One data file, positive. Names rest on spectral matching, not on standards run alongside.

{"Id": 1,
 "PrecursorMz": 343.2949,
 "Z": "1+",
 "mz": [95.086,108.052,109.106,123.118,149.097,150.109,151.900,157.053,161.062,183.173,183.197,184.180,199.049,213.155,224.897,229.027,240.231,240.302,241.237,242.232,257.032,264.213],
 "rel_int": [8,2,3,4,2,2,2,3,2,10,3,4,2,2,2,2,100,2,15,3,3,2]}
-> Composition C19H39N2O3+; not identified further. Likely class: Carboxylic acids and derivatives. Estimated probability 1.00. Eluted at 324 s.
Annotated peaks: 95.086: C7H11+; 183.173: C12H23O+; 240.231: C15H30NO+

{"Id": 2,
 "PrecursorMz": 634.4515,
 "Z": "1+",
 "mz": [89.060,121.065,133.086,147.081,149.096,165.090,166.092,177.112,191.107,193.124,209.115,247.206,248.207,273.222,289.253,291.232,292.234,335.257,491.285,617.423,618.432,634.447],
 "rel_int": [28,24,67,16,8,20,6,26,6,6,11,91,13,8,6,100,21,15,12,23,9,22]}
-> Level 3: C33H60O10 | [M+NH4]+ | Nonoxynol-9 or isomer | CCCCCCCCCc1ccc(OCCOCCOCCOCCOCCOCCOCCOCCOCCO)cc1. Belongs to Benzenoids > Phenol ethers. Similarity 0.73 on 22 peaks. Eluted at 440 s.
Annotated peaks: 89.060: C4H9O2+; 121.065: C8H9O+; 133.086: C6H13O3+; 147.081: C10H11O+; 149.096: C10H13O+; 165.090: C10H13O2+; 177.112: C8H17O4+; 191.107: C12H15O2+; 193.124: C12H17O2+; 209.115: C12H17O3+; 247.206: C17H27O+; 273.222: C19H29O+; 291.232: C19H31O2+; 335.257: C21H35O3+; 491.285: C24H43O10+; 617.423: C33H61O10+ (loss of NH3); 634.447: precursor

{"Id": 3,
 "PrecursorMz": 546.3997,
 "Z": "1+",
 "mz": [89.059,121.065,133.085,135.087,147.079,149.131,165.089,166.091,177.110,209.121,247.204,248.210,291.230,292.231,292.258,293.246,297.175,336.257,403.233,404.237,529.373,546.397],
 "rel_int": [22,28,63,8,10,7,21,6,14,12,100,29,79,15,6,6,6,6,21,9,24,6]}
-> Likely formula C29H52O8 ([M+NH4]+, ion C29H56NO8+). Estimated probability 0.91. Eluted at 442 s.
Candidates for C29H52O8 [M+NH4]+, with the chance of each: CCCCCCCCCc1ccc(OCCOCCOCCOCCOCCOCCOCCO)cc1: 20%; CCCCCCC(C)(C)c1ccc(OCCOCCOCCOCCOCCOCCOCCO)cc1: 17%; something else: 63%
Annotated peaks: 121.065: C8H9O+; 147.079: C10H11O+; 149.131: C11H17+; 247.204: C17H27O+; 291.230: C19H31O2+; 293.246: C19H33O2+; 403.233: C20H35O8+; 529.373: C29H53O8+ (loss of NH3); 546.397: precursor

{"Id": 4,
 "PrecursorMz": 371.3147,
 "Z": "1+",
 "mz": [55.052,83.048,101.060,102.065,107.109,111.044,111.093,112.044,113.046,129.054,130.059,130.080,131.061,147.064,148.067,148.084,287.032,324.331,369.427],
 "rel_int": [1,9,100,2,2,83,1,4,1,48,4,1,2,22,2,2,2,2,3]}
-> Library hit: Di(2-ethylhexyl) adipate; C22H42O4; [M+H]+; CCCCC(CC)COC(=O)CCCCC(=O)OCC(CC)CCCC. (Lipids and lipid-like molecules > Fatty Acyls). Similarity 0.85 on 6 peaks. Eluted at 586 s.
Annotated peaks: 83.048: C5H7O+; 101.060: C5H9O2+; 111.044: C6H7O2+; 129.054: C6H9O3+; 147.064: C6H11O4+

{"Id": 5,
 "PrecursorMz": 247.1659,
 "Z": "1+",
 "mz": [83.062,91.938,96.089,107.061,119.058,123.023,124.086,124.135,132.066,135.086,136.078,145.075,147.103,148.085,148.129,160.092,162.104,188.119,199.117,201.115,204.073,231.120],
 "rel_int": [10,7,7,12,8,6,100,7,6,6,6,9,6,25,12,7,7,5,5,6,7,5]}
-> Composition C12H19N6+; not identified further. Estimated probability 0.95. Eluted at 711 s.
Annotated peaks: 107.061: C6H7N2+; 124.086: C6H10N3+; 145.075: C9H9N2+; 162.104: C9H12N3+ (loss of C3H7N3); 188.119: C11H14N3+ (loss of CH5N3)

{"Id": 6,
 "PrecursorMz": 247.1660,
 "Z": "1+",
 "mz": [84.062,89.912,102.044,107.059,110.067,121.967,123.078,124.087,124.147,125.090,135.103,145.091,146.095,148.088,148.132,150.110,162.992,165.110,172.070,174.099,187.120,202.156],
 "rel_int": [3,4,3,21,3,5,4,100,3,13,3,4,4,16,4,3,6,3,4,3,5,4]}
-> Composition C12H19N6+; not identified further. Estimated probability 0.92. Eluted at 794 s.
Annotated peaks: 107.059: C6H7N2+; 124.087: C6H10N3+; 148.088: C8H10N3+ (loss of C4H9N3)

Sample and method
Organism or sample type: Homo sapiens
MS platform: maXis
Sample: a blank or control run
This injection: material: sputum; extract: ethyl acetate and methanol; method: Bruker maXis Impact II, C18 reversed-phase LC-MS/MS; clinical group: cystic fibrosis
Title: Longitudinal CF Sputum Samples
Tags: Cystic Fibrosis
Repository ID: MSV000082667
